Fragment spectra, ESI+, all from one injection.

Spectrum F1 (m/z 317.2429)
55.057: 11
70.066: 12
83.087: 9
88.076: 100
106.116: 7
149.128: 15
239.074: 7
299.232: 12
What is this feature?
C16H33N2O4+; most likely C16H32N2O4 as [M+H]+. No structure assigned. Estimated probability 0.92. Eluted at 862 s.
Peak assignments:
- 299.232 = C16H31N2O3+ (loss of H2O)
- 149.128 = C6H17N2O2+
- 88.076 = C4H10NO+
- 70.066 = C4H8N+

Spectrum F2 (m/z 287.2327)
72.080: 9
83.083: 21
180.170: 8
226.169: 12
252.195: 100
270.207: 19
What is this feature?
Ion formula probably C15H31N2O3+. Estimated probability 0.78. Eluted at 974 s.
Peak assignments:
- 270.207 = C15H28NO3+ (loss of NH3)
- 252.195 = C15H26NO2+ (loss of H2O + NH3)
- 72.080 = C4H10N+

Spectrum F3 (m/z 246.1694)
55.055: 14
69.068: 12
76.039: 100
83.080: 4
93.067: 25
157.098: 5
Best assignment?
The ion is C12H24NO4+. Class: Carboxylic acids and derivatives. Estimated probability 0.96. Eluted at 1076 s.
Peak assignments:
- 76.039 = C2H6NO2+
- 55.055 = C4H7+

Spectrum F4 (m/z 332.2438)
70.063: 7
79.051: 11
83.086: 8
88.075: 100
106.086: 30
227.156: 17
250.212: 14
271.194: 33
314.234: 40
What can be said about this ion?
C17H34NO5+; most likely C17H33NO5 as [M+H]+. No structure assigned. Estimated probability 0.97. Eluted at 1155 s.
Structure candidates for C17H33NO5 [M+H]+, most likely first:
- 0.21 O=C(O)CCCCCCCCCCCC(=O)OCCNCCO (in silico)
- 0.79 none of these
Peak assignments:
- 314.234 = C17H32NO4+ (loss of H2O)
- 106.086 = C4H12NO2+
- 88.075 = C4H10NO+
- 83.086 = C6H11+

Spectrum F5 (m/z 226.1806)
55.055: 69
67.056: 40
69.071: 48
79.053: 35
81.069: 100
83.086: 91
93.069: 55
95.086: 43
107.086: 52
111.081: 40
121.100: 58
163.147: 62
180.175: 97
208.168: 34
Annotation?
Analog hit: FA 13:1;O2 | [M+H-H2O]+ | delta -0.9840 | +HN -O. That gives C13H24NO2+. Probably O replaced by NH (such as acid to amide); the site is not known. The formula is firmer than the structure. Eluted at 1221 s.
Peak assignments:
- 180.175 = C12H22N+ (loss of CH2O2)
- 163.147 = C12H19+ (loss of CH5NO2)
- 121.100 = C9H13+
- 111.081 = C7H11O+
- 107.086 = C8H11+
- 95.086 = C7H11+
- 93.069 = C7H9+
- 83.086 = C6H11+
- 81.069 = C6H9+
- 79.053 = C6H7+
- 55.055 = C4H7+

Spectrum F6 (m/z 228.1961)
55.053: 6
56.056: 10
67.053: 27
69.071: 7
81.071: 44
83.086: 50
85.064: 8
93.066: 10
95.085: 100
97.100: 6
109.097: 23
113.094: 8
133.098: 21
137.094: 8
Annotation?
The ion is C13H26NO2+. Estimated probability 1.00. Eluted at 1314 s.
Peak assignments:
- 95.085 = C7H11+
- 85.064 = C5H9O+
- 83.086 = C6H11+
- 81.071 = C6H9+
- 69.071 = C5H9+
- 55.053 = C4H7+

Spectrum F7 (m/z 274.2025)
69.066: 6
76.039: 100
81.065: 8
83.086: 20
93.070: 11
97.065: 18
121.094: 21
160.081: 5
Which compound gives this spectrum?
C14H28NO4+; most likely C14H27NO4 as [M+H]+. No structure assigned. Class: Carboxylic acids and derivatives. Estimated probability 0.92. Eluted at 1331 s.
Peak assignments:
- 97.065 = C6H9O+
- 93.070 = C7H9+
- 83.086 = C6H11+
- 76.039 = C2H6NO2+

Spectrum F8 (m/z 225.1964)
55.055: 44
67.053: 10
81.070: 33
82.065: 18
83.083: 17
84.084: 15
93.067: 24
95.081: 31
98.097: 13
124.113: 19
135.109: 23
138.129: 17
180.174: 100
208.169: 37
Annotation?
The ion is C13H25N2O+. Estimated probability 0.99. Eluted at 1343 s.
Peak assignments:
- 208.169 = C13H22NO+ (loss of NH3)
- 180.174 = C12H22N+ (loss of CH3NO)
- 138.129 = C9H16N+ (loss of C4H9NO)
- 124.113 = C8H14N+
- 98.097 = C6H12N+
- 82.065 = C5H8N+
- 81.070 = C6H9+
- 55.055 = C4H7+

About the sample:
Source: Vibrio cholerae
Mass spectrometer: 6530A Q-TOF LC/MS
Medium: Lysogeny Broth
Strain: O1 El Tor A1552 smooth variant
Title: Vibrio cholerae in planktonic and biofilm growth modes exposed to Ag nanoparticles
Accession: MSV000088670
